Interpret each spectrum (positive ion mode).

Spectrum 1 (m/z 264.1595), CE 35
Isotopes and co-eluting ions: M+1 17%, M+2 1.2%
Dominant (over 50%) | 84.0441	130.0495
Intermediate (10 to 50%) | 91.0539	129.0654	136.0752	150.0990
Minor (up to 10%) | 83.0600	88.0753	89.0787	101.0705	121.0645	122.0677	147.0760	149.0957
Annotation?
Composition C15H22NO3+; not identified further. Elutes at 372 s.
Fragment ions: 84.0441: C4H6NO+ (loss of C11H16O2) | 88.0753: C4H10NO+ (loss of C11H12O2) | 91.0539: C7H7+ (loss of C8H15NO3) | 130.0495: C5H8NO3+ (loss of C10H14) | 136.0752: C8H10NO+ (loss of C7H12O2) | 149.0957: C10H13O+ (loss of C5H9NO2)

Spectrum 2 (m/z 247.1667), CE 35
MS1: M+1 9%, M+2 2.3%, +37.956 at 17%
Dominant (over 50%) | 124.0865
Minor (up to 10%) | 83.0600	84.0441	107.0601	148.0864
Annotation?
Composition C12H19N6+; not identified further. Another ion of the same compound would help confirm this. Elutes at 373 s.
Fragment ions: 124.0865: C6H10N3+ (loss of C6H9N3) | 148.0864: C8H10N3+ (loss of C4H9N3)

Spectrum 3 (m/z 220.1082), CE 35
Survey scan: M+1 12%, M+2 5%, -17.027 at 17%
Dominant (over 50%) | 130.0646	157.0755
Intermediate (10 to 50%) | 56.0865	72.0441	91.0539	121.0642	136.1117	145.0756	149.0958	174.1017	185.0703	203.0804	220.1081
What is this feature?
Ion C11H14N3O2+, likely [M+H]+ of C11H13N3O2; structure open. Elutes at 373 s.
Fragment ions: 72.0441: C3H6NO+ (loss of C8H8N2O) | 91.0539: C7H7+ (loss of C4H7N3O2) | 121.0642: C8H9O+ (loss of C3H5N3O) | 130.0646: C9H8N+ (loss of C2H6N2O2) | 136.1117: C9H14N+ (loss of C2N2O2) | 145.0756: C9H9N2+ (loss of C2H5NO2) | 149.0958: C10H13O+ (loss of CHN3O) | 157.0755: C10H9N2+ (loss of CH5NO2) | 174.1017: C10H12N3+ (loss of CH2O2) | 185.0703: C11H9N2O+ (loss of H2O + NH3) | 203.0804: C11H11N2O2+ (loss of NH3) | 220.1081: precursor

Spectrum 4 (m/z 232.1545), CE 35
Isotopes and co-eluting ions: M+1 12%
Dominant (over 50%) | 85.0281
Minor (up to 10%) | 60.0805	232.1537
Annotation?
Composition C11H22NO4+; not identified further. Class: Fatty Acyls. Elutes at 374 s.
Fragment ions: 60.0805: C3H10N+ (loss of C8H12O4) | 85.0281: C4H5O2+ (loss of C7H17NO2) | 232.1537: precursor

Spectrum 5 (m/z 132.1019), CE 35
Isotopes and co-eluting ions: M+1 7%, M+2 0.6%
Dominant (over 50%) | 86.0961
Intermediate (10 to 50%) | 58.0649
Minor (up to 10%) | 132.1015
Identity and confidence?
Ion C6H14NO2+, likely [M+H]+ of C6H13NO2; structure open. Class: Carboxylic acids and derivatives. Elutes at 374 s.
Ranked candidates for C6H13NO2 [M+H]+: Isoleucine, CCC(C)C(N)C(=O)O 0.36 | other 0.64
Fragment ions: 58.0649: C3H8N+ (loss of C3H6O2) | 86.0961: C5H12N+ (loss of CH2O2) | 132.1015: precursor

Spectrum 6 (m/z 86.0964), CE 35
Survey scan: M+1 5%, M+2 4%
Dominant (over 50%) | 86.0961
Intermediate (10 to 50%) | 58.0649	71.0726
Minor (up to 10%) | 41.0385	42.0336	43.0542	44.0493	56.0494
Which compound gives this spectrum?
Composition C5H12N+; not identified further. Elutes at 374 s.
Fragment ions: 41.0385: C3H5+ (loss of C2H7N) | 42.0336: C2H4N+ (loss of C3H8) | 43.0542: C3H7+ (loss of C2H5N) | 44.0493: C2H6N+ (loss of C3H6) | 56.0494: C3H6N+ (loss of C2H6) | 58.0649: C3H8N+ (loss of C2H4) | 86.0961: precursor

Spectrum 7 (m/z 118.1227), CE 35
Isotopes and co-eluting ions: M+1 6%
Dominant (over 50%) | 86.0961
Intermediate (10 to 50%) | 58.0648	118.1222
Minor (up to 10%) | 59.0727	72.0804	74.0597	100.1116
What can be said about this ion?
Composition C6H16NO+; not identified further. Elutes at 375 s.
Fragment ions: 58.0648: C3H8N+ (loss of C3H8O) | 86.0961: C5H12N+ (loss of CH4O) | 118.1222: precursor

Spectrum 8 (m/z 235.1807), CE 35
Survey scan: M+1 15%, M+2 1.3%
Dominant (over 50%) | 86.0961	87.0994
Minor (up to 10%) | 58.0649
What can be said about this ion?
Ion C14H23N2O+, likely [M+H]+ of C14H22N2O; structure open. Class: Benzene and substituted derivatives. Elutes at 375 s.
Fragment ions: 58.0649: C3H8N+ (loss of C11H15NO) | 86.0961: C5H12N+ (loss of C9H11NO)

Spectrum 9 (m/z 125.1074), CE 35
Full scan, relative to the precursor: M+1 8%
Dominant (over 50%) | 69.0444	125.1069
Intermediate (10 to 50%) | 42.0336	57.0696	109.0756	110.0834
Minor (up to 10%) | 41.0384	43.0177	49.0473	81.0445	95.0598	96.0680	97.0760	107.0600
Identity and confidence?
Composition C7H13N2+; not identified further. Class: Azoles. Elutes at 375 s.
Fragment ions: 41.0384: C3H5+ (loss of C4H8N2) | 42.0336: C2H4N+ (loss of C5H9N) | 57.0696: C4H9+ (loss of C3H4N2) | 69.0444: C3H5N2+ (loss of C4H8) | 81.0445: C4H5N2+ (loss of C3H8) | 95.0598: C5H7N2+ (loss of C2H6) | 97.0760: C5H9N2+ (loss of C2H4) | 109.0756: C6H9N2+ (loss of CH4) | 125.1069: precursor

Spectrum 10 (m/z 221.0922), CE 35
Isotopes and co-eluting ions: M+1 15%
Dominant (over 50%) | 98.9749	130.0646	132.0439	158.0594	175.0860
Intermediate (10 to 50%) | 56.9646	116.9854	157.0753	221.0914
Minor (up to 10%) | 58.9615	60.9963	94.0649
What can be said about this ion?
Ion C11H13N2O3+, likely [M+H]+ of C11H12N2O3; structure open. Elutes at 376 s.
Ranked candidates for C11H12N2O3 [M+H]+: Oxindolylalanine, NC(CC1C(=O)Nc2ccccc21)C(=O)O 0.48 | O=C(O)C1CC2c3ccccc3NOC2N1 0.08 | O=C(O)C1CC2(O)c3ccccc3NC2N1 0.03 | other 0.41
Fragment ions: 94.0649: C6H8N+ (loss of C5H5NO3) | 130.0646: C9H8N+ (loss of C2H5NO3) | 132.0439: C8H6NO+ (loss of C3H7NO2) | 157.0753: C10H9N2+ (loss of CH2O2 + H2O) | 158.0594: C10H8NO+ (loss of CH5NO2) | 175.0860: C10H11N2O+ (loss of CH2O2) | 221.0914: precursor

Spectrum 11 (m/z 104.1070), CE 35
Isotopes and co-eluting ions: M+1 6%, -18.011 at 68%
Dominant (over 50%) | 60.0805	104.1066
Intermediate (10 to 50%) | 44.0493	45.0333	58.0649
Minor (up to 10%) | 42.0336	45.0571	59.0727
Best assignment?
C5H14NO, seen as [M]+. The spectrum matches Choline, C[N+](C)(C)CCO (MSI level 2). Class: Organonitrogen compounds. Elutes at 376 s.
Fragment ions: 42.0336: C2H4N+ (loss of C3H10O) | 44.0493: C2H6N+ (loss of C3H8O) | 45.0333: C2H5O+ (loss of C3H9N) | 58.0649: C3H8N+ dimethyliminium | 60.0805: C3H10N+ protonated trimethylamine | 104.1066: precursor

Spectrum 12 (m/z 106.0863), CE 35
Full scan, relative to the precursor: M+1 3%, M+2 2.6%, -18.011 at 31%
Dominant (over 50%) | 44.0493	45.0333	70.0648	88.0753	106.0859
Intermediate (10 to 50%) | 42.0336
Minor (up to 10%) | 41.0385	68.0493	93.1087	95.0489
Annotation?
Neutral formula C4H11NO2 ([M+H]+); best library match Diethanolamine, SMILES OCCNCCO. Elutes at 376 s.
Fragment ions: 41.0385: C3H5+ (loss of CH7NO2) | 42.0336: C2H4N+ (loss of C2H8O2) | 44.0493: C2H6N+ (loss of C2H6O2) | 45.0333: C2H5O+ (loss of C2H7NO) | 70.0648: C4H8N+ (loss of 2 H2O) | 88.0753: C4H10NO+ (loss of H2O) | 106.0859: precursor

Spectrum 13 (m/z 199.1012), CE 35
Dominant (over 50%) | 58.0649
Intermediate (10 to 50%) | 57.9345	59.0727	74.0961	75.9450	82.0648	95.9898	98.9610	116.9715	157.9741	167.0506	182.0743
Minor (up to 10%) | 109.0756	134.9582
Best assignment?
Composition C8H15N4S+; not identified further. Another ion of the same compound would help confirm this. Elutes at 376 s.
Fragment ions: 58.0649: C3H8N+ (loss of C5H7N3S) | 74.0961: C4H12N+ (loss of C4H3N3S) | 82.0648: C5H8N+ (loss of C3H7N3S) | 95.9898: C4H2NS+ (loss of C4H13N3) | 109.0756: C6H9N2+ (loss of C2H6N2S) | 167.0506: C7H9N3S+• | 182.0743: C8H12N3S+ (loss of NH3)

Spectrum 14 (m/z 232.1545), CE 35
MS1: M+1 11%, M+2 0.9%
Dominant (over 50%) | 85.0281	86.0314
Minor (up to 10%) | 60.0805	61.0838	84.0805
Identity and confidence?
C11H21NO4, seen as [M+H]+: CAR 4:0. Elutes at 377 s.
Fragment ions: 60.0805: C3H10N+ (loss of C8H12O4) | 84.0805: C5H10N+ (loss of C6H12O4) | 85.0281: C4H5O2+ (loss of C7H17NO2)

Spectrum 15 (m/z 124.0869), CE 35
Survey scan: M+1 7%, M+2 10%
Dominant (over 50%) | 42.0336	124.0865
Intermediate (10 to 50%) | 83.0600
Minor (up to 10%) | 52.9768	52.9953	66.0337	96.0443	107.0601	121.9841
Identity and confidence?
Composition C6H10N3+; not identified further. Elutes at 377 s.
Fragment ions: 42.0336: C2H4N+ (loss of C4H6N2) | 83.0600: C4H7N2+ (loss of C2H3N) | 124.0865: precursor

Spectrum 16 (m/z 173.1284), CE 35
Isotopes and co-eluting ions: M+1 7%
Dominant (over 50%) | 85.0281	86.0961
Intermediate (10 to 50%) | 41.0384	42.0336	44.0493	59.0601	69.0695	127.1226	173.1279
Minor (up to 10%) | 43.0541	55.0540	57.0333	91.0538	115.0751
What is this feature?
Ion C8H17N2O2+, likely [M+H]+ of C8H16N2O2; structure open. Elutes at 377 s.
Ranked candidates for C8H16N2O2 [M+H]+: CC(N)=NC(CC(C)C)C(=O)O (in silico) 0.15 | other 0.85
Fragment ions: 41.0384: C3H5+ (loss of C5H12N2O2) | 42.0336: C2H4N+ (loss of C6H13NO2) | 43.0541: C3H7+ (loss of C5H10N2O2) | 44.0493: C2H6N+ (loss of C6H11NO2) | 57.0333: C3H5O+ (loss of C5H12N2O) | 59.0601: C2H7N2+ (loss of C6H10O2) | 69.0695: C5H9+ (loss of C3H8N2O2) | 85.0281: C4H5O2+ (loss of C4H12N2) | 86.0961: C5H12N+ (loss of C3H5NO2) | 115.0751: C6H11O2+ (loss of C2H6N2) | 127.1226: C7H15N2+ (loss of CH2O2) | 173.1279: precursor

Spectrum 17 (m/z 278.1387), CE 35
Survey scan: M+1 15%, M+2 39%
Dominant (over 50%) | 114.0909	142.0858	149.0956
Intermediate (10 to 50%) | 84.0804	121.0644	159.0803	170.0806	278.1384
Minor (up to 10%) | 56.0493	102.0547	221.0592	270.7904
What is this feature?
Composition C15H20NO4+; not identified further. Class: Carboxylic acids and derivatives. Elutes at 378 s.
Fragment ions: 56.0493: C3H6N+ | 84.0804: C5H10N+ (loss of C10H10O4) | 102.0547: C4H8NO2+ (loss of C11H12O2) | 114.0909: C6H12NO+ (loss of C9H8O3) | 121.0644: C8H9O+ (loss of C7H11NO3) | 142.0858: C7H12NO2+ (loss of C8H8O2) | 149.0956: C10H13O+ (loss of C5H7NO3) | 159.0803: C11H11O+ (loss of C4H9NO3) | 170.0806: C8H12NO3+ (loss of C7H8O) | 278.1384: precursor

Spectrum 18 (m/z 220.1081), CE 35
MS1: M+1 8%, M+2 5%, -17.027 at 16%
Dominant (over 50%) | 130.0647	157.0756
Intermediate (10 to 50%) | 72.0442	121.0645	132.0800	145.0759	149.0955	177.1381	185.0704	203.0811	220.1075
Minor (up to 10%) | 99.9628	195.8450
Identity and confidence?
Ion C11H14N3O2+, likely [M+H]+ of C11H13N3O2; structure open. Elutes at 379 s.
Fragment ions: 72.0442: C3H6NO+ (loss of C8H8N2O) | 121.0645: C8H9O+ (loss of C3H5N3O) | 130.0647: C9H8N+ (loss of C2H6N2O2) | 132.0800: C9H10N+ (loss of C2H4N2O2) | 145.0759: C9H9N2+ (loss of C2H5NO2) | 149.0955: C10H13O+ (loss of CHN3O) | 157.0756: C10H9N2+ (loss of CH5NO2) | 185.0704: C11H9N2O+ (loss of H2O + NH3) | 203.0811: C11H11N2O2+ (loss of NH3) | 220.1075: precursor

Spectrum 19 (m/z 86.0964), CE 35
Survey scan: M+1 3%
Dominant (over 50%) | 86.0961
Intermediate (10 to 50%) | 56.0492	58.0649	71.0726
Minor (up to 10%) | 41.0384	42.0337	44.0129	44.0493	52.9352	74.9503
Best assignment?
Composition C5H12N+; not identified further. Elutes at 379 s.
Fragment ions: 41.0384: C3H5+ (loss of C2H7N) | 42.0337: C2H4N+ (loss of C3H8) | 44.0493: C2H6N+ (loss of C3H6) | 56.0492: C3H6N+ (loss of C2H6) | 58.0649: C3H8N+ (loss of C2H4) | 86.0961: precursor

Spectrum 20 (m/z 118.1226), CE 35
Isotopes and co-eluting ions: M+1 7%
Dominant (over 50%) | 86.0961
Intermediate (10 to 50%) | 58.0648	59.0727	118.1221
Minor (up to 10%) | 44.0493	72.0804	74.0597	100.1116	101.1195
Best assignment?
Composition C6H16NO+; not identified further. Elutes at 379 s.
Fragment ions: 58.0648: C3H8N+ (loss of C3H8O) | 86.0961: C5H12N+ (loss of CH4O) | 118.1221: precursor

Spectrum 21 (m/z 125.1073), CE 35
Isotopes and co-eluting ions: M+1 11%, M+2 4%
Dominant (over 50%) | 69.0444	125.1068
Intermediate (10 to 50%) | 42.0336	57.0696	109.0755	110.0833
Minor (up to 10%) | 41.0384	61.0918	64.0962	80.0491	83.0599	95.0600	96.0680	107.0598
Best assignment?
Composition C7H13N2+; not identified further. Class: Azoles. Elutes at 380 s.
Fragment ions: 41.0384: C3H5+ (loss of C4H8N2) | 42.0336: C2H4N+ (loss of C5H9N) | 57.0696: C4H9+ (loss of C3H4N2) | 69.0444: C3H5N2+ (loss of C4H8) | 80.0491: C5H6N+ (loss of C2H7N) | 83.0599: C4H7N2+ (loss of C3H6) | 95.0600: C5H7N2+ (loss of C2H6) | 109.0755: C6H9N2+ (loss of CH4) | 125.1068: precursor

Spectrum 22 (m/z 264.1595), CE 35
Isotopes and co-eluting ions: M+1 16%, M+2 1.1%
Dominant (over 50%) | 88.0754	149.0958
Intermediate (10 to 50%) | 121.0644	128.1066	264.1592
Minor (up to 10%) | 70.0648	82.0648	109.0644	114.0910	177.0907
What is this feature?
Ion C15H22NO3+, likely [M+H]+ of C15H21NO3; structure open. Class: Organooxygen compounds. Elutes at 380 s.
Ranked candidates for C15H21NO3 [M+H]+: 1-(4-methoxyphenyl)-2-methyl-2-morpholin-4-ylpropan-1-one, COc1ccc(C(=O)C(C)(C)N2CCOCC2)cc1 0.49 | 1-(3-methoxyphenyl)-2-methyl-2-morpholin-4-ylpropan-1-one, COc1cccc(C(=O)C(C)(C)N2CCOCC2)c1 0.26 | other 0.25
Fragment ions: 70.0648: C4H8N+ (loss of C11H14O3) | 88.0754: C4H10NO+ (loss of C11H12O2) | 109.0644: C7H9O+ (loss of C8H13NO2) | 121.0644: C8H9O+ (loss of C7H13NO2) | 128.1066: C7H14NO+ (loss of C8H8O2) | 149.0958: C10H13O+ (loss of C5H9NO2) | 264.1592: precursor

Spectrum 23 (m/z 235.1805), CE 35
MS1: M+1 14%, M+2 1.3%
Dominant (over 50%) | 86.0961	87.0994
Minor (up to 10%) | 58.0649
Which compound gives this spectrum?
Ion C14H23N2O+, likely [M+H]+ of C14H22N2O; structure open. Elutes at 380 s.
Fragment ions: 58.0649: C3H8N+ (loss of C11H15NO) | 86.0961: C5H12N+ (loss of C9H11NO)

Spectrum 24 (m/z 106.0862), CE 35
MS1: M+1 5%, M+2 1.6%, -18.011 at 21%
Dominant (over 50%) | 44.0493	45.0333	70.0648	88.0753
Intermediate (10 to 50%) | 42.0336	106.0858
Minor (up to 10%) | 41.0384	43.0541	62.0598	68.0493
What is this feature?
Putatively Diethanolamine (C4H11NO2, [M+H]+): OCCNCCO. Class: Organonitrogen compounds. Elutes at 381 s.
Fragment ions: 41.0384: C3H5+ (loss of CH7NO2) | 42.0336: C2H4N+ (loss of C2H8O2) | 43.0541: C3H7+ (loss of CH5NO2) | 44.0493: C2H6N+ (loss of C2H6O2) | 45.0333: C2H5O+ (loss of C2H7NO) | 62.0598: C2H8NO+ (loss of C2H4O) | 70.0648: C4H8N+ (loss of 2 H2O) | 88.0753: C4H10NO+ (loss of H2O) | 106.0858: precursor

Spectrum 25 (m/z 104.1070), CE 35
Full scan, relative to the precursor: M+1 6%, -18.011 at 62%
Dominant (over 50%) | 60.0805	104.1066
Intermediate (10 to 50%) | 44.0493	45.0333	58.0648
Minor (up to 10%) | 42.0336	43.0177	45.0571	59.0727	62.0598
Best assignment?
Putatively Choline (C5H14NO, [M]+): C[N+](C)(C)CCO. Belongs to Organic nitrogen compounds > Organonitrogen compounds. Elutes at 381 s.
Fragment ions: 42.0336: C2H4N+ (loss of C3H10O) | 43.0177: C2H3O+ (loss of C3H11N) | 44.0493: C2H6N+ (loss of C3H8O) | 45.0333: C2H5O+ (loss of C3H9N) | 58.0648: C3H8N+ dimethyliminium | 60.0805: C3H10N+ protonated trimethylamine | 104.1066: precursor

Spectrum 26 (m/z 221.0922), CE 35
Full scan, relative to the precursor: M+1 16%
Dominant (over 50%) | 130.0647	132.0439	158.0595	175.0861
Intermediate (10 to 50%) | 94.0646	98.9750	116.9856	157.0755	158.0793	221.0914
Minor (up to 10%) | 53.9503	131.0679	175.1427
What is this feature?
Ion C11H13N2O3+, likely [M+H]+ of C11H12N2O3; structure open. Elutes at 381 s.
Ranked candidates for C11H12N2O3 [M+H]+: Oxindolylalanine, NC(CC1C(=O)Nc2ccccc21)C(=O)O 0.48 | O=C(O)C1CC2c3ccccc3NOC2N1 0.08 | O=C(O)C1CC2(O)c3ccccc3NC2N1 0.03 | other 0.41
Fragment ions: 94.0646: C6H8N+ (loss of C5H5NO3) | 130.0647: C9H8N+ (loss of C2H5NO3) | 132.0439: C8H6NO+ (loss of C3H7NO2) | 157.0755: C10H9N2+ (loss of CH2O2 + H2O) | 158.0595: C10H8NO+ (loss of CH5NO2) | 175.0861: C10H11N2O+ (loss of CH2O2) | 221.0914: precursor

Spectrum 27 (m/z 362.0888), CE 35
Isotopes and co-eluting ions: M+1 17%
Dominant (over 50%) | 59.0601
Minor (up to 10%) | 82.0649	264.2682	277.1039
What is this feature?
Unassigned. Elutes at 381 s.

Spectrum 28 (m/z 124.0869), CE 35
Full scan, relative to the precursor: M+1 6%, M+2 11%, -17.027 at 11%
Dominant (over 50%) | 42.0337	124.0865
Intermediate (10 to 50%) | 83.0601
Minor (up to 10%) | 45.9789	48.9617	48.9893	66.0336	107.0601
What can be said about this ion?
Composition C6H10N3+; not identified further. Elutes at 382 s.
Fragment ions: 42.0337: C2H4N+ (loss of C4H6N2) | 83.0601: C4H7N2+ (loss of C2H3N) | 107.0601: C6H7N2+ (loss of NH3) | 124.0865: precursor

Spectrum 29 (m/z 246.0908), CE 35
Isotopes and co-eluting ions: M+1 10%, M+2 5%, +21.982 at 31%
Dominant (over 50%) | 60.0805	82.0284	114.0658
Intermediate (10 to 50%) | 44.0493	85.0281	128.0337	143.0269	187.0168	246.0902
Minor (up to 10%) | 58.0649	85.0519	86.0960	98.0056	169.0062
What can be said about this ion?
Ion formula probably C9H16N3O3S+. Elutes at 383 s.
Fragment ions: 44.0493: C2H6N+ | 58.0649: C3H8N+ (loss of C6H8N2O3S) | 60.0805: C3H10N+ (loss of C6H6N2O3S) | 82.0284: C4H4NO+ (loss of C5H12N2O2S) | 85.0281: C4H5O2+ (loss of C5H11N3OS) | 86.0960: C5H12N+ (loss of C4H4N2O3S) | 98.0056: C4H4NS+ (loss of C5H12N2O3) | 114.0658: C4H8N3O+ (loss of C5H8O2S) | 128.0337: C5H6NO3+ (loss of C4H10N2S) | 143.0269: C5H7N2OS+ (loss of C4H9NO2) | 169.0062: C6H5N2O2S+ (loss of C3H11NO) | 187.0168: C6H7N2O3S+ (loss of C3H9N) | 246.0902: precursor

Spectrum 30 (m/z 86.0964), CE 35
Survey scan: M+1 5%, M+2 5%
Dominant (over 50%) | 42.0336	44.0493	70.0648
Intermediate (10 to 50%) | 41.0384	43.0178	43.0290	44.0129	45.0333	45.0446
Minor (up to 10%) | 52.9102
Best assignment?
Composition C5H12N+; not identified further. May be an in-source fragment. Elutes at 383 s.
Fragment ions: 41.0384: C3H5+ (loss of C2H7N) | 42.0336: C2H4N+ (loss of C3H8) | 44.0493: C2H6N+ (loss of C3H6) | 70.0648: C4H8N+ (loss of CH4)

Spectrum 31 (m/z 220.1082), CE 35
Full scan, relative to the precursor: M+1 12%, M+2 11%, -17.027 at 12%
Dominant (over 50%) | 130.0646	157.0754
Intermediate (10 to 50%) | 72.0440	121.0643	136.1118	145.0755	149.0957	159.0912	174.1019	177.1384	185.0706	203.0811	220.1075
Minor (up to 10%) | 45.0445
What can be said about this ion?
Ion C11H14N3O2+, likely [M+H]+ of C11H13N3O2; structure open. Elutes at 384 s.
Fragment ions: 72.0440: C3H6NO+ (loss of C8H8N2O) | 121.0643: C8H9O+ (loss of C3H5N3O) | 130.0646: C9H8N+ (loss of C2H6N2O2) | 136.1118: C9H14N+ (loss of C2N2O2) | 145.0755: C9H9N2+ (loss of C2H5NO2) | 149.0957: C10H13O+ (loss of CHN3O) | 157.0754: C10H9N2+ (loss of CH5NO2) | 159.0912: C10H11N2+ (loss of CH3NO2) | 174.1019: C10H12N3+ (loss of CH2O2) | 185.0706: C11H9N2O+ (loss of H2O + NH3) | 203.0811: C11H11N2O2+ (loss of NH3) | 220.1075: precursor

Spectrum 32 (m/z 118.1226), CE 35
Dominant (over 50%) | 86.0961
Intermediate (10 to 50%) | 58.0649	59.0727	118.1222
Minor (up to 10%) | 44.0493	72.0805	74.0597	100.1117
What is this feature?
Composition C6H16NO+; not identified further. Elutes at 384 s.
Ranked candidates for C6H15NO [M+H]+: N,N-diethylethanamine oxide, CC[N+]([O-])(CC)CC 0.11 | other 0.89
Fragment ions: 58.0649: C3H8N+ (loss of C3H8O) | 86.0961: C5H12N+ (loss of CH4O) | 118.1222: precursor

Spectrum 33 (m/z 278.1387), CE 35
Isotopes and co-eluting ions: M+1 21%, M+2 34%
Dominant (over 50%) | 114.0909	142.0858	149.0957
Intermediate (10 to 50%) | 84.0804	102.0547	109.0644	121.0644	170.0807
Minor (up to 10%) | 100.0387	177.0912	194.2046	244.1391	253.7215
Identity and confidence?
Ion C15H20NO4+, likely [M+H]+ of C15H19NO4; structure open. Elutes at 384 s.
Fragment ions: 84.0804: C5H10N+ (loss of C10H10O4) | 100.0387: C4H6NO2+ (loss of C11H14O2) | 102.0547: C4H8NO2+ (loss of C11H12O2) | 109.0644: C7H9O+ (loss of C8H11NO3) | 114.0909: C6H12NO+ (loss of C9H8O3) | 121.0644: C8H9O+ (loss of C7H11NO3) | 142.0858: C7H12NO2+ (loss of C8H8O2) | 149.0957: C10H13O+ (loss of C5H7NO3) | 170.0807: C8H12NO3+ (loss of C7H8O) | 177.0912: C11H13O2+ (loss of C4H7NO2)

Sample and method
Sample origin: Homo sapiens
Instrument: Thermo Orbitrap Fusion Lumos Tribrid
Run details: time: day 28 after CAR T infusion; method: HILIC positive; clinical group: leukemia, short-term responder to CD19 CAR T therapy; material: bone marrow serum; treatment: CD19 CAR T cell therapy; sample source: Bone marrow serum
Study: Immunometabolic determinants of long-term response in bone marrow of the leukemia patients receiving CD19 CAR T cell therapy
